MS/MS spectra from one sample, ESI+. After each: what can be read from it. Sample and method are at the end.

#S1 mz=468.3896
peak 89.060 100 / peak 85.101 45 C6H13+ / peak 229.216 23 C14H29O2+ / peak 131.107 12 C7H15O2+ / peak 133.086 11 / peak 273.242 8 / peak 177.112 7 / peak 451.363 7 C24H51O7+ (loss of NH3) / peak 87.044 7 C4H7O2+ / peak 83.086 6 C6H11+ / peak 141.164 6 C10H21+ / peak 99.117 5 C7H15+ / peak 117.091 5 C6H13O2+ / peak 154.123 5 C9H16NO+ / peak 185.190 4 C12H25O+ / peak 287.259 3 / peak 283.175 3 / peak 103.075 3 / peak 214.180 3 / peak 97.101 3 / peak 87.081 3 / peak 107.070 2
ID: Ion C24H54NO7+, likely [M+NH4]+ of C24H50O7; structure open. (p = 0.99). RT 10.8 min.

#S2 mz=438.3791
peak 89.060 100 / peak 133.086 62 / peak 239.149 54 C10H23O6+ / peak 85.101 22 C6H13+ / peak 421.353 20 C23H49O6+ (loss of NH3) / peak 177.112 10 / peak 151.097 5 C6H15O4+ / peak 221.155 5 C14H21O2+ / peak 195.123 5 C8H19O5+ / peak 163.075 4 / peak 87.044 4 / peak 203.143 3 / peak 131.107 3 / peak 95.049 3 / peak 287.258 3 / peak 229.217 3 / peak 99.117 3 / peak 145.102 3 / peak 117.091 3 / peak 121.101 3 / peak 185.133 2 / peak 95.086 2
ID: Ion C23H52NO6+, likely [M+NH4]+ of C23H48O6; structure open. (p = 0.96). RT 11.0 min.
Structure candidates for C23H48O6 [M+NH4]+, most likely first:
2-[2-[2-[2-(2-tridecoxyethoxy)ethoxy]ethoxy]ethoxy]ethanol, CCCCCCCCCCCCCOCCOCCOCCOCCOCCO: 0.30
none of these: 0.70

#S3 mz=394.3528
peak 195.123 100 C8H19O5+ / peak 89.060 94 / peak 133.086 55 / peak 377.327 44 C21H45O5+ (loss of NH3) / peak 85.101 25 C6H13+ / peak 394.352 15 C21H48NO5+ precursor / peak 177.112 12 / peak 151.097 10 C6H15O4+ / peak 107.070 7 C4H11O3+ / peak 321.226 2 / peak 97.101 2
ID: Ion C21H48NO5+, likely [M+NH4]+ of C21H44O5; structure open. (p = 0.96). RT 11.0 min.
Structure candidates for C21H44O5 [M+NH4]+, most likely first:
2-[2-[2-(2-tridecoxyethoxy)ethoxy]ethoxy]ethanol, CCCCCCCCCCCCCOCCOCCOCCOCCO: 0.30
2-[2-[2-[2-(11-methyldodecoxy)ethoxy]ethoxy]ethoxy]ethanol, CC(C)CCCCCCCCCCOCCOCCOCCOCCO: 0.05
none of these: 0.65

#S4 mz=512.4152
peak 89.060 100 C4H9O2+ / peak 133.086 76 C6H13O3+ / peak 327.202 40 C14H31O8+ / peak 177.112 17 C8H17O4+ / peak 149.096 10 C10H13O+ / peak 131.086 9 C10H11+ / peak 85.101 9 C6H13+ / peak 167.107 8 C10H15O2+ / peak 107.085 7 C8H11+ / peak 239.148 6 C10H23O6+ / peak 105.070 5 C8H9+ / peak 121.101 5 C9H13+ / peak 85.065 5 C5H9O+ / peak 109.101 4 C8H13+ / peak 95.086 4 / peak 283.174 3 / peak 87.044 3 / peak 285.184 3 / peak 81.070 3 / peak 221.137 3 / peak 109.065 3 / peak 153.091 3
ID: Ion C26H58NO8+, likely [M+NH4]+ of C26H54O8; structure open. (p = 0.92). RT 10.9 min.
Structure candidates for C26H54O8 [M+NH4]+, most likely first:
Dodecylheptaglycol, CCCCCCCCCCCCOCCOCCOCCOCCOCCOCCOCCO: 0.30
CCCCCCCCCCC(C)OCCOCCOCCOCCOCCOCCOCCO (in silico): 0.05
none of these: 0.65

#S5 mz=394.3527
peak 89.060 100 / peak 195.123 82 C8H19O5+ / peak 377.326 62 C21H45O5+ (loss of NH3) / peak 133.086 52 / peak 85.101 47 C6H13+ / peak 394.350 13 C21H48NO5+ precursor / peak 177.112 11 / peak 151.097 8 C6H15O4+ / peak 107.070 6 C4H11O3+ / peak 215.003 5 / peak 85.065 4 C5H9O+ / peak 111.117 3 / peak 83.086 3 / peak 97.101 3 / peak 99.117 3 / peak 87.044 2
ID: Ion C21H48NO5+, likely [M+NH4]+ of C21H44O5; structure open. (p = 0.93). RT 10.9 min.
Structure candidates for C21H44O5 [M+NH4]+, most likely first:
2-[2-[2-(2-tridecoxyethoxy)ethoxy]ethoxy]ethanol, CCCCCCCCCCCCCOCCOCCOCCOCCO: 0.13
2-[2-[2-(2-tridecan-7-yloxyethoxy)ethoxy]ethoxy]ethanol, CCCCCCC(CCCCCC)OCCOCCOCCOCCO: 0.06
CCCCCCCCCCCC(C)OCCOCCOCCOCCO (in silico): 0.04
none of these: 0.77

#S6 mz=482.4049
peak 89.060 100 / peak 133.086 65 / peak 85.101 30 C6H13+ / peak 283.175 29 C12H27O7+ / peak 465.379 28 C25H53O7+ (loss of NH3) / peak 177.112 19 / peak 182.154 9 C11H20NO+ / peak 83.086 4 / peak 111.117 4 / peak 239.149 4 / peak 200.165 4 / peak 97.101 4 / peak 87.044 4 / peak 195.123 3 / peak 99.117 3 / peak 117.091 3 / peak 271.264 3 / peak 95.086 2 / peak 107.086 2 / peak 103.039 2 / peak 113.132 2
ID: Ion C25H56NO7+, likely [M+NH4]+ of C25H52O7; structure open. (p = 0.98). RT 10.9 min.
Structure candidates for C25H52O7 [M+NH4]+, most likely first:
CCCCCCCCCCCCCOCCOCCOCCOCCOCCOCCO: 0.30
CC(C)CCCCCCCCCCOCCOCCOCCOCCOCCOCCO: 0.09
none of these: 0.61

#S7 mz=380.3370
peak 89.060 100 / peak 85.101 27 C6H13+ / peak 131.107 16 C7H15O2+ / peak 229.216 16 / peak 363.311 12 C20H43O5+ (loss of NH3) / peak 195.123 11 C8H19O5+ / peak 287.258 10 C17H35O3+ (loss of C3H11NO2) / peak 87.044 8 C4H7O2+ / peak 83.086 6 C6H11+ / peak 133.086 5 / peak 147.102 4 / peak 107.070 3
ID: 3,6,9,12-Tetraoxatetracosan-1-ol, CCCCCCCCCCCCOCCOCCOCCOCCO or a close isomer (C20H42O5, [M+NH4]+). (p = 0.92). RT 10.9 min.
Structure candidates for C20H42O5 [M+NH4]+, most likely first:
3,6,9,12-Tetraoxatetracosan-1-ol, CCCCCCCCCCCCOCCOCCOCCOCCO: 0.33
CCCCCCCCCCOCCOCCOCC(C)OCC(C)O (in silico): 0.07
none of these: 0.60

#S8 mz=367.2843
peak 95.049 100 C6H7O+ / peak 113.060 73 C6H9O2+ / peak 221.154 23 C14H21O2+ / peak 121.101 22 C9H13+ / peak 203.143 14 / peak 109.101 13 C8H13+ / peak 97.065 13 C6H9O+ / peak 185.132 12 C14H17+ / peak 95.085 9 C7H11+ / peak 119.085 9 C9H11+ / peak 145.101 7 C11H13+ / peak 161.133 7 C12H17+ / peak 81.070 7 C6H9+ / peak 159.117 6 C12H15+ / peak 163.112 6 C11H15O+ / peak 111.117 6 C8H15+ / peak 107.086 5 C8H11+ / peak 175.149 5 C13H19+ / peak 93.070 5 C7H9+ / peak 133.101 5 C10H13+ / peak 105.070 4 C8H9+ / peak 129.127 4
ID: Ion formula C22H39O4+; adduct and structure open. (p = 0.95). RT 11.0 min.

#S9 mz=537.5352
peak 282.279 100 C18H36NO+ / peak 281.295 33 C18H37N2+ / peak 299.306 23 C18H39N2O+ / peak 537.536 9 C34H69N2O2+ precursor / peak 210.185 3
ID: Ion formula C34H69N2O2+; adduct and structure open. Class: Fatty Acyls. (p = 1.00). RT 11.0 min.

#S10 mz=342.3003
peak 214.180 100 C12H24NO2+ / peak 198.185 100 C12H24NO+ / peak 161.132 59 C12H17+ / peak 95.084 57 / peak 127.112 51 C8H15O+ / peak 179.143 43 C12H19O+ / peak 109.100 31 / peak 81.069 28 / peak 197.154 28 C12H21O2+ / peak 163.148 28 C12H19+ / peak 181.159 24 C12H21O+ / peak 215.164 21 C12H23O3+ / peak 297.225 14 / peak 83.084 14 / peak 85.063 13 / peak 325.274 13 C20H37O3+ (loss of NH3) / peak 97.100 13 / peak 133.101 12 C10H13+ / peak 119.086 12 C9H11+ / peak 97.063 12 / peak 121.101 11 C9H13+ / peak 135.117 10 C10H15+
ID: Ion formula C20H40NO3+; adduct and structure open. (p = 0.91). RT 10.9 min.

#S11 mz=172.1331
peak 109.101 100 C8H13+ (loss of CH5NO2) / peak 155.107 18 C9H15O2+ (loss of NH3) / peak 119.086 8 C9H11+ (loss of 2 H2O + NH3) / peak 95.086 7 C7H11+ (loss of C2H7NO2) / peak 137.096 6 C9H13O+ (loss of H2O + NH3) / peak 81.070 5 C6H9+ (loss of C3H9NO2) / peak 83.086 5 C6H11+ (loss of C3H7NO2) / peak 111.080 4 C7H11O+ (loss of C2H7NO) / peak 172.133 3 C9H18NO2+ precursor / peak 101.115 3 / peak 91.054 3 / peak 100.112 3 / peak 93.070 3
ID: Ion C9H18NO2+, likely [M+NH4]+ of C9H14O2; structure open. (p = 0.83). RT 10.8 min.

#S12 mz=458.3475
peak 121.065 100 C8H9O+ / peak 89.060 97 / peak 95.049 96 C6H7O+ / peak 315.180 85 C16H27O6+ / peak 165.091 68 C10H13O2+ / peak 133.086 66 / peak 113.060 53 C6H9O2+ / peak 121.101 31 C9H13+ / peak 184.992 27 / peak 221.154 27 C14H21O2+ / peak 109.101 25 C8H13+ / peak 154.123 25 C9H16NO+ / peak 158.976 24 / peak 107.086 23 C8H11+ / peak 93.070 21 C7H9+ / peak 441.323 21 / peak 209.117 21 C12H17O3+ / peak 95.086 21 C7H11+ / peak 147.080 20 C10H11O+ / peak 291.231 20 / peak 85.101 18 C6H13+ / peak 161.132 16 C12H17+
ID: Ion formula C25H48NO6+; adduct and structure open. (p = 0.91). RT 10.9 min.

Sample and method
Source given for the study: environmental samples
Mass spectrometer: Q Exactive
Study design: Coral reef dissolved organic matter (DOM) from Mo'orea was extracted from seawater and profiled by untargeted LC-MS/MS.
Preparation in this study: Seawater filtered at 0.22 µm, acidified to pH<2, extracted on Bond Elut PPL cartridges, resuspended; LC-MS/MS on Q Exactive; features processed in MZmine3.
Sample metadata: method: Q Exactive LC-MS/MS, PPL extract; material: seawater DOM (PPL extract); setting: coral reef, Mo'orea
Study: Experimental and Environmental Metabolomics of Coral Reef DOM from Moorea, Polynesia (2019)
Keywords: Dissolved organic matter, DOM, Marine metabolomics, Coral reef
